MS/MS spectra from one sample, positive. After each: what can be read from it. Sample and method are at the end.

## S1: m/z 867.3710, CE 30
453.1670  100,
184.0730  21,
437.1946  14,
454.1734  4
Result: Unassigned. Retention time: 1.3 min.

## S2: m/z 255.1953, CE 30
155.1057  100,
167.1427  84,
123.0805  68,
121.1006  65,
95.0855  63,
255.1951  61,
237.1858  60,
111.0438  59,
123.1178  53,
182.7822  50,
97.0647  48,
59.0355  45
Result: Composition C15H27O3+; not identified further. Retention time: 1.3 min.
Annotated peaks: 95.0855 = C7H11+ loss of C8H16O3; 97.0647 = C6H9O+ loss of C9H18O2; 111.0438 = C6H7O2+ loss of C9H20O; 121.1006 = C9H13+ loss of C6H14O3; 123.0805 = C8H11O+ loss of C7H16O2; 155.1057 = C9H15O2+ loss of C6H12O; 167.1427 = C11H19O+ loss of C4H8O2; 255.1951 = precursor
Structure candidates for C15H26O3 [M+H]+, most likely first: 4-hydroxybut-2-enyl undec-10-enoate, C=CCCCCCCCCC(=O)OCC=CCO (0.26); Oxacyclohexadecane-2,13-dione, O=C1CCCCCCCCCCC(=O)OCCC1 (0.03); pentadecane-2,5,14-trione, CC(=O)CCCCCCCCC(=O)CCC(C)=O (0.03); none of these (0.68)

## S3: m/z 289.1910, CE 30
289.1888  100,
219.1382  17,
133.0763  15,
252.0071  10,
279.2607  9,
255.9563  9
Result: Not annotated. Retention time: 1.2 min.

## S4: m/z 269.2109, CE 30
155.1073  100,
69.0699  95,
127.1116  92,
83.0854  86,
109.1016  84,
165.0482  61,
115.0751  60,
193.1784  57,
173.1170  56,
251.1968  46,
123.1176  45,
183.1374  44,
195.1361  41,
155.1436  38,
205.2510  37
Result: Composition C16H29O3+; not identified further. Retention time: 1.2 min.
Annotated peaks: 69.0699 = C5H9+; 83.0854 = C6H11+ loss of C10H18O3; 109.1016 = C8H13+ loss of C8H16O3; 115.0751 = C6H11O2+ loss of C10H18O; 123.1176 = C9H15+ loss of C7H14O3; 127.1116 = C8H15O+ loss of C8H14O2; 155.1073 = C9H15O2+ loss of C7H14O; 155.1436 = C10H19O+ loss of C6H10O2; 173.1170 = C9H17O3+ loss of C7H12; 183.1374 = C11H19O2+ loss of C5H10O

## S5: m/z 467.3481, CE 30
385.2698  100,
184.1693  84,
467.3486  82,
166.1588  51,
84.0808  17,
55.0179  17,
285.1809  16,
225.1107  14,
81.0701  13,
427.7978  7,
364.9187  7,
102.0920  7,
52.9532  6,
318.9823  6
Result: Level 4: C26H47N2O5+. Retention time: 1.2 min.
Annotated peaks: 55.0179 = C3H3O+; 81.0701 = C6H9+; 84.0808 = C5H10N+; 102.0920 = C5H12NO+; 166.1588 = C11H20N+; 184.1693 = C11H22NO+; 285.1809 = C14H25N2O4+ loss of C12H22O; 385.2698 = C20H37N2O5+ loss of C6H10; 467.3486 = precursor

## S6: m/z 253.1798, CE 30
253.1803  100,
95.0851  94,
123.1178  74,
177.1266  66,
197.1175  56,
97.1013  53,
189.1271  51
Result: Composition C15H25O3+; not identified further. Retention time: 1.3 min.
Annotated peaks: 95.0851 = C7H11+ loss of C8H14O3; 97.1013 = C7H13+ loss of C8H12O3; 177.1266 = C12H17O+ loss of C3H8O2; 189.1271 = C13H17O+ loss of C2H8O2; 197.1175 = C11H17O3+ loss of C4H8; 253.1803 = precursor

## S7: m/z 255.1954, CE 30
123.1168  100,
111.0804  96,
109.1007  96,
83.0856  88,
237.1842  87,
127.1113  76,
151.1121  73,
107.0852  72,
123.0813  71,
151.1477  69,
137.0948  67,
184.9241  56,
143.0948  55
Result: Composition C15H27O3+; not identified further. Retention time: 1.2 min.
Annotated peaks: 83.0856 = C6H11+ loss of C9H16O3; 107.0852 = C8H11+ loss of C7H16O3; 109.1007 = C8H13+ loss of C7H14O3; 111.0804 = C7H11O+ loss of C8H16O2; 123.1168 = C9H15+ loss of C6H12O3; 127.1113 = C8H15O+ loss of C7H12O2; 151.1121 = C10H15O+ loss of C5H12O2; 151.1477 = C11H19+ loss of C4H8O3; 237.1842 = C15H25O2+ loss of H2O

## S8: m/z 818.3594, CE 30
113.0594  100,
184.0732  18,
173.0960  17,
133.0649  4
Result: Not annotated. Retention time: 1.1 min.

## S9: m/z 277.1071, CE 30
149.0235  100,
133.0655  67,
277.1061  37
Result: Composition C15H17O5+; not identified further. Likely class: Benzene and substituted derivatives. Retention time: 1.2 min.
Annotated peaks: 133.0655 = C9H9O+ loss of C6H8O4; 149.0235 = C8H5O3+ loss of C7H12O2; 277.1061 = precursor

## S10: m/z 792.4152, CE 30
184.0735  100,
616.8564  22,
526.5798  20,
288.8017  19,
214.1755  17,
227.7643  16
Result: Unassigned. Retention time: 1.3 min.

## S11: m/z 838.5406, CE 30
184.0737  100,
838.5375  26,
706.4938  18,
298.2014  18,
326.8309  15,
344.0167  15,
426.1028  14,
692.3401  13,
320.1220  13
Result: Formula only (level 4): ion C49H77NO8P+; adduct uncertain. Retention time: 1.3 min.
Annotated peaks: 184.0737 = C5H15NO4P+; 298.2014 = C16H28NO4+; 706.4938 = C44H69NO4P+ loss of C5H8O4; 838.5375 = precursor

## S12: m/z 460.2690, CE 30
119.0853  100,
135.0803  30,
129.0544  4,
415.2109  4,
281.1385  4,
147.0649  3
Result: The ion is best explained as C26H38NO6+. Retention time: 1.2 min.
Annotated peaks: 119.0853 = C9H11+; 129.0544 = C6H9O3+; 135.0803 = C9H11O+; 415.2109 = C24H31O6+ loss of C2H7N

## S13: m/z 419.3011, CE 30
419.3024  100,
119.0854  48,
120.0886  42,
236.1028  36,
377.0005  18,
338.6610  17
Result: No annotation. Retention time: 1.3 min.

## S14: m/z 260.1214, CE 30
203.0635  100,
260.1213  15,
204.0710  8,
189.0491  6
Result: Formula C14H17N3S ([M+H]+), rings plus double bonds: 8. No structure assigned. Retention time: 1.2 min.
Annotated peaks: 203.0635 = C11H11N2S+ loss of C3H7N; 260.1213 = precursor

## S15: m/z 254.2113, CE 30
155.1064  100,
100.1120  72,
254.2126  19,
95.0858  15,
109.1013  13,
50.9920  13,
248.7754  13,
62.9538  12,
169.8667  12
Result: Composition C15H28NO2+; not identified further. Retention time: 1.3 min.
Annotated peaks: 95.0858 = C7H11+ loss of C8H17NO2; 100.1120 = C6H14N+ loss of C9H14O2; 109.1013 = C8H13+ loss of C7H15NO2; 155.1064 = C9H15O2+ loss of C6H13N; 254.2126 = precursor

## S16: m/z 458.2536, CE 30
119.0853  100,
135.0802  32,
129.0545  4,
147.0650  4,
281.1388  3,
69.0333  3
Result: Precursor ion composition C26H36NO6+; no structure assigned. Retention time: 1.3 min.
Annotated peaks: 119.0853 = C9H11+; 129.0545 = C6H9O3+; 135.0802 = C9H11O+

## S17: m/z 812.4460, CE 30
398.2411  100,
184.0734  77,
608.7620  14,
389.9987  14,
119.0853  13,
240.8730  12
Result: Unknown. Retention time: 1.2 min.

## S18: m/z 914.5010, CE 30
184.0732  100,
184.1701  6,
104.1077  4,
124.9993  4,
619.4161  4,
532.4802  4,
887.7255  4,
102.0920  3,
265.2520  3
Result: Not annotated. Retention time: 1.1 min.

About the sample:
Organism: Caenorhabditis elegans
Acquired on: Thermo Orbitrap ID-X Tribrid
Study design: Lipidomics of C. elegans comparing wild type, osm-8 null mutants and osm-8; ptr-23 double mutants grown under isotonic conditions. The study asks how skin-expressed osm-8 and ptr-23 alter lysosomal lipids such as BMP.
Sample: material: whole worms (day 1 adults); time: day 1 adult; genotype: osm-8(dr170) ptr-23(dr180) double mutant; method: positive mode lipidomics, C18; medium: NGM plates with OP50, 51 mM NaCl
Study: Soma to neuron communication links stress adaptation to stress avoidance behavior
